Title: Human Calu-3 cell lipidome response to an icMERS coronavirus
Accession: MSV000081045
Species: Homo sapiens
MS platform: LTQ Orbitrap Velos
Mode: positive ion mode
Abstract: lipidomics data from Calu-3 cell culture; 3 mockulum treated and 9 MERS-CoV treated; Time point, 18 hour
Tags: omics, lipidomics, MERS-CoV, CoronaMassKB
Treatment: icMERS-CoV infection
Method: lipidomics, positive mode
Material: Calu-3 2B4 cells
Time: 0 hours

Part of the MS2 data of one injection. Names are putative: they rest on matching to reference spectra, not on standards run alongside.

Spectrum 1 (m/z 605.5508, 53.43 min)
(95.085 33) (C7H11+)
(97.101 17) (C7H13+)
(109.101 25) (C8H13+)
(111.117 10) (C8H15+)
(121.101 11) (C9H13+)
(123.117 13) (C9H15+)
(135.117 12) (C10H15+)
(265.253 18) (C18H33O+)
(267.269 7) (C18H35O+)
(605.552 100) (C39H73O4+ (precursor))
-> C39H73O4+; most likely C39H74O5 as [M+H-H2O]+. No structure assigned. Class: Glycerolipids. (p = 0.95)

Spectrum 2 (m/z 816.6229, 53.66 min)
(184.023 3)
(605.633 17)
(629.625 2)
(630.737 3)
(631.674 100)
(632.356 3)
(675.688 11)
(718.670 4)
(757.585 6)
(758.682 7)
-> Unassigned.

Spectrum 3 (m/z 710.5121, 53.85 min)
(91.054 12) (C7H7+)
(93.070 11) (C7H9+)
(95.085 11) (C7H11+)
(119.086 17) (C9H11+)
(129.055 16) (C6H9O3+)
(133.101 13) (C10H13+)
(203.180 23) (C15H23+)
(252.269 30) (C17H34N+)
(350.246 40) (C17H37NO4P+)
(361.274 100) (C23H37O3+)
-> Composition C40H73NO7P+; not identified further. Class: Glycerophospholipids. (p = 1.00)

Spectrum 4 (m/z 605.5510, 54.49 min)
(95.085 30) (C7H11+)
(97.101 15) (C7H13+)
(109.101 22) (C8H13+)
(111.117 11) (C8H15+)
(121.101 14) (C9H13+)
(123.117 11) (C9H15+)
(135.117 14) (C10H15+)
(247.243 7) (C18H31+)
(265.253 18) (C18H33O+)
(605.552 100) (C39H73O4+ (precursor))
-> Composition C39H73O4+; not identified further. Class: Glycerolipids. (p = 1.00)

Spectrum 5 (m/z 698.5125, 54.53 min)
(93.070 7) (C7H9+)
(95.085 7) (C7H11+)
(107.086 7) (C8H11+)
(121.101 8) (C9H13+)
(129.055 17) (C6H9O3+)
(177.164 9) (C13H21+)
(243.211 14) (C18H27+)
(266.285 16) (C18H36N+)
(335.259 100) (C21H35O3+)
(364.262 29) (C18H39NO4P+)
-> Composition C39H73NO7P+; not identified further. Class: Glycerophospholipids. (p = 0.99)

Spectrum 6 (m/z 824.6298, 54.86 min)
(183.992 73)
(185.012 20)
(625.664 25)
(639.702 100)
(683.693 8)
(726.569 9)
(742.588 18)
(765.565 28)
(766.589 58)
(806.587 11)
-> Not annotated.

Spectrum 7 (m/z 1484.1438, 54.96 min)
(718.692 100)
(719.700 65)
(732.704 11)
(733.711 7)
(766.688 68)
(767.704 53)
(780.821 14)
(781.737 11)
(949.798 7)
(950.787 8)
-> Unassigned.

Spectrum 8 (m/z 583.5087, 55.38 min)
(91.054 19) (C7H7+)
(93.070 33) (C7H9+)
(95.085 38) (C7H11+)
(97.065 21) (C6H9O+)
(107.086 21) (C8H11+)
(109.101 22) (C8H13+)
(121.101 31) (C9H13+)
(135.117 25) (C10H15+)
(279.269 100) (C19H35O+)
(583.511 29) (C39H67O3+ (precursor))
-> Tentative composition C39H67O3+. (p = 0.51)

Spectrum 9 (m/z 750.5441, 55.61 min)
(93.070 7) (C7H9+)
(95.085 7) (C7H11+)
(119.086 8) (C9H11+)
(121.102 6) (C9H13+)
(133.102 6) (C10H13+)
(266.285 11) (C18H36N+)
(361.275 21) (C23H37O3+)
(364.262 19) (C18H39NO4P+)
(387.290 100) (C25H39O3+)
(390.278 9) (C20H41NO4P+)
-> Composition C43H77NO7P+; not identified further. Class: Glycerophospholipids. (p = 1.00)

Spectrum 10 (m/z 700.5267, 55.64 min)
(93.070 7) (C7H9+)
(95.085 21) (C7H11+)
(97.101 7) (C7H13+)
(109.101 13) (C8H13+)
(121.101 8) (C9H13+)
(123.117 8) (C9H15+)
(133.102 7) (C10H13+)
(266.285 39) (C18H36N+)
(337.275 100) (C21H37O3+)
(364.262 18) (C18H39NO4P+)
-> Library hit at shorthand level: PE O-34:3 | C39H74NO7P | [M+H]+. Class: ether phosphatidylethanolamine.

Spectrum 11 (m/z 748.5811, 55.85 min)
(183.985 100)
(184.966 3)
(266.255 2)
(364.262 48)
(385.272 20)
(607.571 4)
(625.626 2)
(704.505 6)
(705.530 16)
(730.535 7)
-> No annotation.

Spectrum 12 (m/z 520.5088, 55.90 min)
(252.270 13) (C17H34N+)
(256.264 2)
(264.269 100) (C18H34N+)
(282.280 20) (C18H36NO+)
-> Fragments are those of a ceramide. Mass fits Cer 18:1;O2/16:0, C34H67NO3, as [M+H-H2O]+.

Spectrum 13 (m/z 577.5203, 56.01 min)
(95.086 32) (C7H11+)
(97.101 15) (C7H13+)
(109.101 25) (C8H13+)
(111.117 8) (C8H15+)
(121.101 12) (C9H13+)
(123.117 13) (C9H15+)
(135.117 14) (C10H15+)
(239.238 12) (C16H31O+)
(265.253 20) (C18H33O+)
(577.520 100) (C37H69O4+ (precursor))
-> Composition C37H69O4+; not identified further. Class: Glycerolipids. (p = 1.00)

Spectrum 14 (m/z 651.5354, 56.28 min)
(91.054 45) (C7H7+)
(93.070 31) (C7H9+)
(95.085 51) (C7H11+)
(105.070 30) (C8H9+)
(109.101 37) (C8H13+)
(117.070 30) (C9H9+)
(119.086 32) (C9H11+)
(131.086 45) (C10H11+)
(145.102 28) (C11H13+)
(651.536 100) (C43H71O4+ (precursor))
-> C43H71O4+; most likely C43H72O5 as [M+H-H2O]+. No structure assigned. Class: Glycerolipids. (p = 0.95)

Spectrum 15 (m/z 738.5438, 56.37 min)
(91.054 9) (C7H7+)
(95.085 9) (C7H11+)
(119.086 14) (C9H11+)
(121.101 9) (C9H13+)
(129.055 12) (C6H9O3+)
(133.102 10) (C10H13+)
(203.180 19) (C15H23+)
(280.300 20) (C19H38N+)
(361.275 100) (C23H37O3+)
(378.278 41) (C19H41NO4P+)
-> Composition C42H77NO7P+; not identified further. Class: Glycerophospholipids. (p = 1.00)

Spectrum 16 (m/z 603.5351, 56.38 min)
(95.086 39) (C7H11+)
(97.101 22) (C7H13+)
(109.101 28) (C8H13+)
(111.117 13) (C8H15+)
(121.101 26) (C9H13+)
(135.117 28) (C10H15+)
(149.133 14) (C11H17+)
(247.243 14) (C18H31+)
(265.253 36) (C18H33O+)
(603.536 100) (C39H71O4+ (precursor))
-> Composition C39H71O4+; not identified further. Class: Glycerolipids. (p = 1.00)

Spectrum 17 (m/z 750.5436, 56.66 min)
(93.070 15) (C7H9+)
(119.086 19) (C9H11+)
(131.086 17) (C10H11+)
(133.101 15) (C10H13+)
(184.074 26) (C5H15NO4P+)
(294.316 21) (C20H40N+)
(359.259 93) (C23H35O3+)
(364.262 23) (C18H39NO4P+)
(387.290 100) (C25H39O3+)
(392.293 39) (C20H43NO4P+)
-> Composition C43H77NO7P+; not identified further. Class: Glycerophospholipids. (p = 1.00)

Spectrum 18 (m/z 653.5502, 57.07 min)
(91.054 47) (C7H7+)
(93.070 33) (C7H9+)
(95.086 69) (C7H11+)
(105.070 32) (C8H9+)
(109.101 46) (C8H13+)
(117.070 33) (C9H9+)
(119.086 38) (C9H11+)
(131.086 49) (C10H11+)
(145.102 30) (C11H13+)
(653.552 100) (C43H73O4+ (precursor))
-> Composition C43H73O4+; not identified further. Class: Glycerolipids. (p = 0.98)

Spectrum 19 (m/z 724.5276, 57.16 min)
(119.086 5) (C9H11+)
(129.055 4) (C6H9O3+)
(133.101 5) (C10H13+)
(146.982 8)
(203.180 12) (C15H23+)
(266.285 7) (C18H36N+)
(269.227 7) (C20H29+)
(361.274 100) (C23H37O3+)
(364.262 30) (C18H39NO4P+)
(600.505 5)
-> Composition C41H75NO7P+; not identified further. Class: Glycerophospholipids. (p = 1.00)

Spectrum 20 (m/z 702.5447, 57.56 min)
(95.086 16) (C7H11+)
(97.101 9) (C7H13+)
(109.101 11) (C8H13+)
(121.101 10) (C9H13+)
(135.117 10) (C10H15+)
(266.285 33) (C18H36N+)
(292.301 6) (C20H38N+)
(313.275 27) (C19H37O3+)
(339.290 100) (C21H39O3+)
(364.262 16) (C18H39NO4P+)
-> C39H77NO7P+; most likely C39H76NO7P as [M+H]+. No structure assigned. Class: Glycerophospholipids. (p = 0.95)

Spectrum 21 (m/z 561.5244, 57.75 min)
(93.070 24) (C7H9+)
(95.085 49) (C7H11+)
(97.065 24) (C6H9O+)
(97.101 21) (C7H13+)
(107.086 22) (C8H11+)
(109.101 31) (C8H13+)
(121.101 38) (C9H13+)
(123.117 14) (C9H15+)
(135.117 31) (C10H15+)
(279.269 100) (C19H35O+)
-> Tentative composition C37H69O3+. (p = 0.87)

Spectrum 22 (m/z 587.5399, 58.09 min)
(93.070 38) (C7H9+)
(95.085 100) (C7H11+)
(107.086 31) (C8H11+)
(109.101 59) (C8H13+)
(121.101 60) (C9H13+)
(123.117 34) (C9H15+)
(133.101 35) (C10H13+)
(135.117 43) (C10H15+)
(305.285 36) (C21H37O+)
(587.541 62) (C39H71O3+ (precursor))
-> Tentative composition C39H71O3+. (p = 0.71)

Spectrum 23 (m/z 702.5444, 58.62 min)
(95.085 12) (C7H11+)
(97.101 8) (C7H13+)
(109.101 8) (C8H13+)
(121.101 12) (C9H13+)
(135.117 12) (C10H15+)
(149.133 6) (C11H17+)
(266.285 27) (C18H36N+)
(311.259 6) (C19H35O3+)
(339.290 100) (C21H39O3+)
(364.262 16) (C18H39NO4P+)
-> C39H77NO7P+; most likely C39H76NO7P as [M+H]+. No structure assigned. Class: Glycerophospholipids. (p = 0.97)

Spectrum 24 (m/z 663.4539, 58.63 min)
(439.205 16) (C26H32O4P+)
(440.208 5)
(495.268 100) (C30H40O4P+)
(496.271 36)
(497.274 2)
(551.331 79) (C34H48O4P+)
(552.334 33)
(553.337 2)
(607.394 23) (C38H56O4P+)
(608.398 11)
-> Level 2: Tris(2,4-di-tert-butylphenyl)phosphate | C42H63O4P | [M+H]+ | CC(C)(C)c1ccc(OP(=O)(Oc2ccc(C(C)(C)C)cc2C(C)(C)C)Oc2ccc(C(C)(C)C)cc2C(C)(C)C)c(C(C)(C)C)c1. Compound class: Organic acids and derivatives / Organic phosphoric acids and derivatives.

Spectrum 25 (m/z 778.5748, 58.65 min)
(91.054 4) (C7H7+)
(93.070 6) (C7H9+)
(95.086 5) (C7H11+)
(107.086 4) (C8H11+)
(119.086 5) (C9H11+)
(121.101 5) (C9H13+)
(133.102 4) (C10H13+)
(294.316 11) (C20H40N+)
(387.290 100) (C25H39O3+)
(392.293 20) (C20H43NO4P+)
-> Composition C45H81NO7P+; not identified further. Class: Glycerophospholipids. (p = 1.00)

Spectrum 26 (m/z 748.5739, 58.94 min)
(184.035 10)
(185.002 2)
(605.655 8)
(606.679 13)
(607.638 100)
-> No confident match or formula.

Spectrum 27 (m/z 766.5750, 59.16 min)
(184.074 50) (C5H15NO4P+)
(203.180 11) (C15H23+)
(361.274 100) (C23H37O3+)
(375.291 8) (C24H39O3+)
(378.278 9) (C19H41NO4P+)
(389.306 49) (C25H41O3+)
(406.309 33) (C21H45NO4P+)
(668.476 8)
(707.500 23) (C41H72O7P+)
(766.584 16) (C44H81NO7P+ (precursor))
-> Composition C44H81NO7P+; not identified further. Class: Glycerophospholipids. (p = 1.00)

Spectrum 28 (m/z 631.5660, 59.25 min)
(93.070 27) (C7H9+)
(95.085 100) (C7H11+)
(97.101 50) (C7H13+)
(107.086 25) (C8H11+)
(109.101 62) (C8H13+)
(111.117 22) (C8H15+)
(121.101 57) (C9H13+)
(123.117 26) (C9H15+)
(135.117 54) (C10H15+)
(149.133 27) (C11H17+)
-> Composition C41H75O4+; not identified further. Class: Glycerolipids. (p = 0.99)

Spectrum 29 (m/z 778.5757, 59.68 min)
(91.054 6) (C7H7+)
(93.070 6) (C7H9+)
(95.085 7) (C7H11+)
(119.086 8) (C9H11+)
(131.086 6) (C10H11+)
(184.074 25) (C5H15NO4P+)
(294.316 14) (C20H40N+)
(359.259 10) (C23H35O3+)
(387.290 100) (C25H39O3+)
(392.293 23) (C20H43NO4P+)
-> Composition C45H81NO7P+; not identified further. Class: Glycerophospholipids. (p = 1.00)

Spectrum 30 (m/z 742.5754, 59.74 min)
(184.074 40) (C5H15NO4P+)
(337.275 14) (C21H37O3+)
(339.290 55) (C21H39O3+)
(353.306 37) (C22H41O3+)
(364.262 16) (C18H39NO4P+)
(365.306 15) (C23H41O3+)
(371.409 12)
(379.322 100) (C24H43O3+)
(683.500 32) (C39H72O7P+)
(742.572 10) (C42H81NO7P+ (precursor))
-> C42H81NO7P+; most likely C42H80NO7P as [M+H]+. No structure assigned. Class: Glycerophospholipids. (p = 0.91)

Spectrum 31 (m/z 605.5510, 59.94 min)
(93.070 19) (C7H9+)
(95.085 100) (C7H11+)
(97.101 44) (C7H13+)
(109.101 68) (C8H13+)
(111.117 21) (C8H15+)
(121.101 47) (C9H13+)
(123.117 28) (C9H15+)
(135.117 39) (C10H15+)
(149.133 19) (C11H17+)
(264.269 17)
-> C39H73O4+; most likely C39H74O5 as [M+H-H2O]+. No structure assigned. Class: Glycerolipids. (p = 0.94)

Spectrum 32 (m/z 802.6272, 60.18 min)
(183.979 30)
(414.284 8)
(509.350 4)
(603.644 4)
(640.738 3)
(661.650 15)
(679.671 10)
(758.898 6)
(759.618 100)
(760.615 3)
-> Unassigned.

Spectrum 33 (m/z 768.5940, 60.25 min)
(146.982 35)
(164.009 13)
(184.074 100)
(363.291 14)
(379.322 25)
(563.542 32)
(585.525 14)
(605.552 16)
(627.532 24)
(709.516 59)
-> No confident match or formula.

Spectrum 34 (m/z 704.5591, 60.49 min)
(95.085 3) (C7H11+)
(184.074 3) (C5H15NO4P+)
(239.238 3) (C16H31O+)
(257.248 5) (C16H33O2+)
(294.316 7) (C20H40N+)
(313.275 100) (C19H37O3+)
(341.306 17) (C21H41O3+)
(364.262 3) (C18H39NO4P+)
(392.293 15) (C20H43NO4P+)
-> PE O-34:1, C39H78NO7P, [M+H]+ (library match). (ether phosphatidylethanolamine)

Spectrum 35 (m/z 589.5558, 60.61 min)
(93.070 35) (C7H9+)
(95.085 72) (C7H11+)
(97.065 33) (C6H9O+)
(97.101 38) (C7H13+)
(107.086 32) (C8H11+)
(109.101 44) (C8H13+)
(121.101 63) (C9H13+)
(135.117 47) (C10H15+)
(279.268 43) (C19H35O+)
(307.300 100) (C21H39O+)
-> Composition C39H73O3+; not identified further. (p = 0.99)

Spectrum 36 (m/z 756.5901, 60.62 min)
(95.085 3)
(97.101 3)
(109.101 2)
(135.117 3)
(292.301 7) (C20H38N+)
(293.284 4)
(339.290 25) (C21H39O3+)
(367.321 100) (C23H43O3+)
(390.277 17) (C20H41NO4P+)
(418.309 4)
-> Composition C43H83NO7P+; not identified further. Class: Glycerophospholipids. (p = 0.99)

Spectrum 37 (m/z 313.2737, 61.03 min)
(95.085 10) (C7H11+)
(97.101 3) (C7H13+)
(103.075 1) (C5H11O2+)
(109.101 7) (C8H13+)
(111.117 1) (C8H15+)
(123.117 4) (C9H15+)
(137.133 2) (C10H17+)
(239.238 5) (C16H31O+)
(257.248 13) (C16H33O2+)
(313.275 100) (C19H37O3+ (precursor))
-> Composition C19H37O3+; not identified further. Class: Glycerolipids. (p = 1.00)

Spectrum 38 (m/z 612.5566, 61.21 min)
(95.086 9) (C7H11+)
(97.101 4)
(109.101 6) (C8H13+)
(264.268 16)
(265.254 10) (C18H33O+)
(313.275 100) (C19H37O3+)
(339.290 83) (C21H39O3+)
(412.426 5)
(440.445 6) (C28H58NO2+)
(577.520 45) (C37H69O4+)
-> DG 16:0_18:1, C37H70O5, [M+NH4]+; diacylglycerol by its class-specific fragments. Chain lengths come from the fragments; sn-positions and double-bond positions are open.
